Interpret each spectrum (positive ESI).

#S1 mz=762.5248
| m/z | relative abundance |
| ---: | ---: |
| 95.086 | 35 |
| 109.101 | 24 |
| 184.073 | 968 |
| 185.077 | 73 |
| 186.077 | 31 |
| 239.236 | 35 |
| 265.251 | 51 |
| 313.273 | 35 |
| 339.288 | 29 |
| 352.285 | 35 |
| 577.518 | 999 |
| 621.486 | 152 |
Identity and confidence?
Lipid: PS 34:1 (C40H76NO10P, [M+H]+). It comes off at 3004 s.
Assigned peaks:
  621.486 C34H70O7P+ (loss of C6H7NO3)
  577.518 C37H69O4+ (loss of C3H8NO6P)
  265.251 C18H33O+

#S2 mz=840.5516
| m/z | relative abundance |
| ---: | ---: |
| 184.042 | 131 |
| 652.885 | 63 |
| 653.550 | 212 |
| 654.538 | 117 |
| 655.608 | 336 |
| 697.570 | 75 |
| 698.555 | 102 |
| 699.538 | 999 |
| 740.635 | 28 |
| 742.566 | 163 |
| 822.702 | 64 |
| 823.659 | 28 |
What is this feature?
Level 3: PE 44:10 | C49H78NO8P | [M+H]+. It comes off at 2968 s.
Assigned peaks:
  742.566 C46H79O5P+•
  653.550 C43H73O4+ (loss of C6H6NO4P)

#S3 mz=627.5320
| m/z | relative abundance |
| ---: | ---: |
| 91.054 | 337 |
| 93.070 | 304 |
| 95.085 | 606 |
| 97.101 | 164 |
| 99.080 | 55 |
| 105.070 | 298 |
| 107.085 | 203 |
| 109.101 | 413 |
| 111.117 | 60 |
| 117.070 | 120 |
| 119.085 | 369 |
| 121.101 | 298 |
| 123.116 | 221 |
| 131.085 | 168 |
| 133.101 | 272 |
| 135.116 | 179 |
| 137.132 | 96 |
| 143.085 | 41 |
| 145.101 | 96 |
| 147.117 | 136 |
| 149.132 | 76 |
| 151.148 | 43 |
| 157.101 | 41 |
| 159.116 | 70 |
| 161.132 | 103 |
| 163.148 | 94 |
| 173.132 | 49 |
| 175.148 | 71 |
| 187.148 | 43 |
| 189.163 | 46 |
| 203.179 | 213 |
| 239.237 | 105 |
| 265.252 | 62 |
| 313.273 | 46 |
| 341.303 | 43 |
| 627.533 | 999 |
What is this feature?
Ion C41H71O4+, likely [M+H-H2O]+ of C41H72O5; structure open. It comes off at 2919 s.
Assigned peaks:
  627.533 C41H71O4+ (precursor)
  341.303 C21H41O3+
  313.273 C19H37O3+
  265.252 C18H33O+
  239.237 C16H31O+
  203.179 C15H23+
  189.163 C14H21+
  187.148 C14H19+
  175.148 C13H19+
  173.132 C13H17+
  163.148 C12H19+
  161.132 C12H17+
  159.116 C12H15+
  157.101 C12H13+
  151.148 C11H19+
  149.132 C11H17+
  147.117 C11H15+
  145.101 C11H13+
  143.085 C11H11+
  137.132 C10H17+
  135.116 C10H15+
  133.101 C10H13+
  131.085 C10H11+
  123.116 C9H15+
  121.101 C9H13+
  119.085 C9H11+
  117.070 C9H9+
  111.117 C8H15+
  109.101 C8H13+
  107.085 C8H11+
  105.070 C8H9+
  99.080 C6H11O+
  97.101 C7H13+
  95.085 C7H11+
  93.070 C7H9+
  91.054 C7H7+

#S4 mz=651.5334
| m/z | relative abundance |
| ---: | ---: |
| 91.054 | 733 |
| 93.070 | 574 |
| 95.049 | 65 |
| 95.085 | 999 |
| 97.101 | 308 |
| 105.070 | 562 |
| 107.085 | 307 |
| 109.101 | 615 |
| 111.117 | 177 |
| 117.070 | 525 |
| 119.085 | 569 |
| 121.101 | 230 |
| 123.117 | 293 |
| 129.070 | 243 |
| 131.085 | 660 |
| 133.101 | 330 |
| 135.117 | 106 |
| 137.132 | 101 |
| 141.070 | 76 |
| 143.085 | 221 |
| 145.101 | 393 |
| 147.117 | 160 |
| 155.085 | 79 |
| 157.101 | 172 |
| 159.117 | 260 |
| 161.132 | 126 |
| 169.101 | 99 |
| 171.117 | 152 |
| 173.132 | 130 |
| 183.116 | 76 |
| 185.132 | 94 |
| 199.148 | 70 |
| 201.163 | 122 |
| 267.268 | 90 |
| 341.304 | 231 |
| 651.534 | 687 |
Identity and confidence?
Ion formula C43H71O4+; adduct and structure open. It comes off at 2928 s.
Assigned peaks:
  651.534 C43H71O4+ (precursor)
  341.304 C21H41O3+
  267.268 C18H35O+
  201.163 C15H21+
  199.148 C15H19+
  185.132 C14H17+
  183.116 C14H15+
  173.132 C13H17+
  171.117 C13H15+
  169.101 C13H13+
  161.132 C12H17+
  159.117 C12H15+
  157.101 C12H13+
  155.085 C12H11+
  147.117 C11H15+
  145.101 C11H13+
  143.085 C11H11+
  141.070 C11H9+
  137.132 C10H17+
  135.117 C10H15+
  133.101 C10H13+
  131.085 C10H11+
  129.070 C10H9+
  123.117 C9H15+
  121.101 C9H13+
  119.085 C9H11+
  117.070 C9H9+
  111.117 C8H15+
  109.101 C8H13+
  107.085 C8H11+
  105.070 C8H9+
  97.101 C7H13+
  95.085 C7H11+
  95.049 C6H7O+
  93.070 C7H9+
  91.054 C7H7+

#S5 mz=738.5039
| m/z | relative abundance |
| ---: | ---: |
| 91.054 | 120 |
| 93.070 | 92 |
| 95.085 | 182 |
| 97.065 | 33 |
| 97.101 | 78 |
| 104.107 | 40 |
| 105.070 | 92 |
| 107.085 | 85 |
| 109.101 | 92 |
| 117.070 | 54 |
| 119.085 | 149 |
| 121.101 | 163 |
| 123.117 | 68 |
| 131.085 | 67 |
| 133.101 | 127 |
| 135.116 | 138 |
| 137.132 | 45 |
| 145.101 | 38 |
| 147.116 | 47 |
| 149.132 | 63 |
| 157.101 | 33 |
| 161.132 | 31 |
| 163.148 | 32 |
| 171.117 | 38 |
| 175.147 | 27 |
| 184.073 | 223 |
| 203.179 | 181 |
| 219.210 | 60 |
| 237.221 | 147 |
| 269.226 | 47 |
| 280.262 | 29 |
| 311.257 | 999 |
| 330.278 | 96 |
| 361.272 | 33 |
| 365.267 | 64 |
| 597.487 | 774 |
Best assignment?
Ion formula C41H73NO8P+; adduct and structure open. Likely class: Glycerophospholipids. It comes off at 2955 s.
Assigned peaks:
  597.487 C39H65O4+ (loss of C2H8NO4P)
  365.267 C22H37O4+
  330.278 C22H36NO+
  311.257 C19H35O3+
  269.226 C20H29+
  237.221 C16H29O+
  219.210 C16H27+
  203.179 C15H23+
  184.073 C5H15NO4P+
  149.132 C11H17+
  147.116 C11H15+
  137.132 C10H17+
  135.116 C10H15+
  133.101 C10H13+
  131.085 C10H11+
  123.117 C9H15+
  121.101 C9H13+
  119.085 C9H11+
  117.070 C9H9+
  109.101 C8H13+
  107.085 C8H11+
  105.070 C8H9+
  104.107 C5H14NO+
  97.101 C7H13+
  95.085 C7H11+
  93.070 C7H9+
  91.054 C7H7+

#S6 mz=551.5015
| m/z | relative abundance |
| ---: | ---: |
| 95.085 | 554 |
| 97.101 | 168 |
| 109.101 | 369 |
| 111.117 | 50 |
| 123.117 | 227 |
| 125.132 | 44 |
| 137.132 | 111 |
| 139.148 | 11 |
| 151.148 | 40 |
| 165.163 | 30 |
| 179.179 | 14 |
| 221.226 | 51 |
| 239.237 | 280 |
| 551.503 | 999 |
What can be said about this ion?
Ion formula C35H67O4+; adduct and structure open. It comes off at 2941 s.
Assigned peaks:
  551.503 C35H67O4+ (precursor)
  239.237 C16H31O+
  221.226 C16H29+
  165.163 C12H21+
  151.148 C11H19+
  137.132 C10H17+
  125.132 C9H17+
  123.117 C9H15+
  111.117 C8H15+
  109.101 C8H13+
  97.101 C7H13+
  95.085 C7H11+

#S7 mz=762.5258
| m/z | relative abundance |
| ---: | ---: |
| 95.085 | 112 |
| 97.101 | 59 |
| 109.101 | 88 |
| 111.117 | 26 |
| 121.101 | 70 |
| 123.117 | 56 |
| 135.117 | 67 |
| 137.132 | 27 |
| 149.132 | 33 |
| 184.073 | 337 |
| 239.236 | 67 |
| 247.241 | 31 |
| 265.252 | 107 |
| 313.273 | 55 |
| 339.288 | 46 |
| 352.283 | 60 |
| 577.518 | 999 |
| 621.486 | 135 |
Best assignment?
Lipid: PS 34:1 (C40H76NO10P, [M+H]+). It comes off at 2940 s.
Assigned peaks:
  621.486 C34H70O7P+ (loss of C6H7NO3)
  577.518 C37H69O4+ (loss of C3H8NO6P)
  352.283 C21H38NO3+
  339.288 C21H39O3+
  313.273 C19H37O3+
  265.252 C18H33O+
  239.236 C16H31O+
  135.117 C10H15+
  123.117 C9H15+
  121.101 C9H13+
  109.101 C8H13+
  97.101 C7H13+
  95.085 C7H11+

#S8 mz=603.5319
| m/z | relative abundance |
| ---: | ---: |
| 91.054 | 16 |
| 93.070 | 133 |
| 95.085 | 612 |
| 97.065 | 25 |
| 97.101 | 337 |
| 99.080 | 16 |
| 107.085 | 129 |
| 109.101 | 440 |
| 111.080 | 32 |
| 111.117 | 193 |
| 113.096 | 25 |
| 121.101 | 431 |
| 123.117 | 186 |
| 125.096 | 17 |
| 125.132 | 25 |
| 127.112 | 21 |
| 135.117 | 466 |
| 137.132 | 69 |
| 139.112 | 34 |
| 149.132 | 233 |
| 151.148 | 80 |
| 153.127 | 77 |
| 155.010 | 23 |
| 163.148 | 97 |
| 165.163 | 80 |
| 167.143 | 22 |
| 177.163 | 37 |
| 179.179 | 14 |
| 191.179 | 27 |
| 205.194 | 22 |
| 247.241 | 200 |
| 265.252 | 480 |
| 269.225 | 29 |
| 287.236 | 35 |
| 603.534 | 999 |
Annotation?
Ion C39H71O4+, likely [M+H-H2O]+ of C39H72O5; structure open. Likely class: Glycerolipids. It comes off at 3010 s.
Assigned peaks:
  603.534 C39H71O4+ (precursor)
  287.236 C20H31O+
  269.225 C20H29+
  265.252 C18H33O+
  247.241 C18H31+
  191.179 C14H23+
  177.163 C13H21+
  165.163 C12H21+
  163.148 C12H19+
  153.127 C10H17O+
  151.148 C11H19+
  149.132 C11H17+
  139.112 C9H15O+
  137.132 C10H17+
  135.117 C10H15+
  125.132 C9H17+
  123.117 C9H15+
  121.101 C9H13+
  113.096 C7H13O+
  111.117 C8H15+
  111.080 C7H11O+
  109.101 C8H13+
  107.085 C8H11+
  97.101 C7H13+
  97.065 C6H9O+
  95.085 C7H11+
  93.070 C7H9+

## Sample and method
Organism or sample type: Mus musculus
Acquired on: LTQ Orbitrap Velos
Extract: MPLEx chloroform/methanol, lipid phase
Time: 4 days
Strain: C57BL/6J
Method: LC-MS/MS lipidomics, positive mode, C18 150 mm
Material: brain cortex
Treatment: West Nile virus E218A mutant
Data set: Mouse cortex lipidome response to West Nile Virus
Tags: omics, lipidomics, WNV
Repository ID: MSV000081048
